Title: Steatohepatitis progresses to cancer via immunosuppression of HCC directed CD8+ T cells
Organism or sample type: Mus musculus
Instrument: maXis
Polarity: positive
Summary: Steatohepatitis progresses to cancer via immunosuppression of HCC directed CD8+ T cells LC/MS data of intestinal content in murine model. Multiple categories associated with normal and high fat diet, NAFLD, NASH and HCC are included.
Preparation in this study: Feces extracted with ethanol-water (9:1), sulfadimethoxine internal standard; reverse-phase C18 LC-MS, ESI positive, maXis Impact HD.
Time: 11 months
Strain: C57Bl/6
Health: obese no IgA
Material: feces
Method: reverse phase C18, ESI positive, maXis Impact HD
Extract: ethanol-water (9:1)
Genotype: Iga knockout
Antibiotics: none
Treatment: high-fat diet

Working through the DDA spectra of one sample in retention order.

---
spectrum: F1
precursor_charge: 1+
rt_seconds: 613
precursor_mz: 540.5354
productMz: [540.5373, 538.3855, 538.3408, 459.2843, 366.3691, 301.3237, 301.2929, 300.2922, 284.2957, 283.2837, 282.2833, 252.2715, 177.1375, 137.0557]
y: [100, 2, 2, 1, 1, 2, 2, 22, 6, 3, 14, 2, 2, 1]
label: ["precursor", null, null, null, "C24H48NO+", null, null, "C18H38NO2+", "C18H38NO+", null, null, null, null, null]
Assignment: Composition C34H70NO3+; not identified further.

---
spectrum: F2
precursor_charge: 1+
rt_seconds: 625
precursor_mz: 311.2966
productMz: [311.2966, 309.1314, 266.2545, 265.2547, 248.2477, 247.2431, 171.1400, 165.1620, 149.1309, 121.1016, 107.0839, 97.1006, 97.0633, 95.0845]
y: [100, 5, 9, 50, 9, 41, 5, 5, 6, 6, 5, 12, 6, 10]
label: ["precursor", null, null, "C18H33O+ (C2H6O lost)", null, "C18H31+ (C2H8O2 lost)", null, "C12H21+", "C11H17+", "C9H13+", "C8H11+", "C7H13+", "C6H9O+", "C7H11+"]
Assignment: C20H39O2+; most likely C20H38O2 as [M+H]+. No structure assigned. Class: Fatty Acyls.

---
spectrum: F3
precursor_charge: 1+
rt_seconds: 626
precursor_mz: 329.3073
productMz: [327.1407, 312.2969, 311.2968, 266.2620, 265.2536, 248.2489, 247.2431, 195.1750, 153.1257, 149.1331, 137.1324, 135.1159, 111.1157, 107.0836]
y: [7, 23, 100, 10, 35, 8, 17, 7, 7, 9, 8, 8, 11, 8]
label: [null, null, "C20H39O2+ (H2O lost)", null, "C18H33O+ (C2H8O2 lost)", null, "C18H31+ (C2H10O3 lost)", null, "C10H17O+", "C11H17+", "C10H17+", "C10H15+", "C8H15+", null]
Assignment: C20H41O3+; most likely C20H40O3 as [M+H]+. No structure assigned. Class: Fatty Acyls.
Structure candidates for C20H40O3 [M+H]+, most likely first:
ethyl 12-hydroxyoctadecanoate, CCCCCCC(O)CCCCCCCCCCC(=O)OCC: 9%
ethyl 10-hydroxyoctadecanoate, CCCCCCCCC(O)CCCCCCCCC(=O)OCC: 7%
ethyl 9-hydroxyoctadecanoate, CCCCCCCCCC(O)CCCCCCCC(=O)OCC: 6%
other: 78%

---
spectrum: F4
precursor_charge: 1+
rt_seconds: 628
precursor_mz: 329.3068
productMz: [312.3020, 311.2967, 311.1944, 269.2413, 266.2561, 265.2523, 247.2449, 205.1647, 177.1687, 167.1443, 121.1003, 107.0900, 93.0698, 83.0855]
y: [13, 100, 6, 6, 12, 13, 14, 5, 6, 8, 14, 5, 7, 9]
label: [null, "C20H39O2+ (H2O lost)", null, null, null, "C18H33O+ (C2H8O2 lost)", null, null, null, "C11H19O+", "C9H13+", null, "C7H9+", "C6H11+"]
Assignment: C20H41O3+; most likely C20H40O3 as [M+H]+. No structure assigned. Class: Fatty Acyls.
Structure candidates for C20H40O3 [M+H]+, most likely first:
ethyl 12-hydroxyoctadecanoate, CCCCCCC(O)CCCCCCCCCCC(=O)OCC: 9%
ethyl 10-hydroxyoctadecanoate, CCCCCCCCC(O)CCCCCCCCC(=O)OCC: 7%
ethyl 9-hydroxyoctadecanoate, CCCCCCCCCC(O)CCCCCCCC(=O)OCC: 6%
other: 78%

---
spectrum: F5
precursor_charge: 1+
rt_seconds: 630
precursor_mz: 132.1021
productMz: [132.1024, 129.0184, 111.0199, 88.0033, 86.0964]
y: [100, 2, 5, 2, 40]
label: ["precursor", null, null, null, "C5H12N+ (CH2O2 lost)"]
Assignment: C6H14NO2+; most likely C6H13NO2 as [M+H]+. No structure assigned. Class: Carboxylic acids and derivatives.
Structure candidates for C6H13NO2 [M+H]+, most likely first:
Isoleucine, CCC(C)C(N)C(=O)O: 30%
Leucine, CC(C)CC(N)C(=O)O: 5%
other: 65%
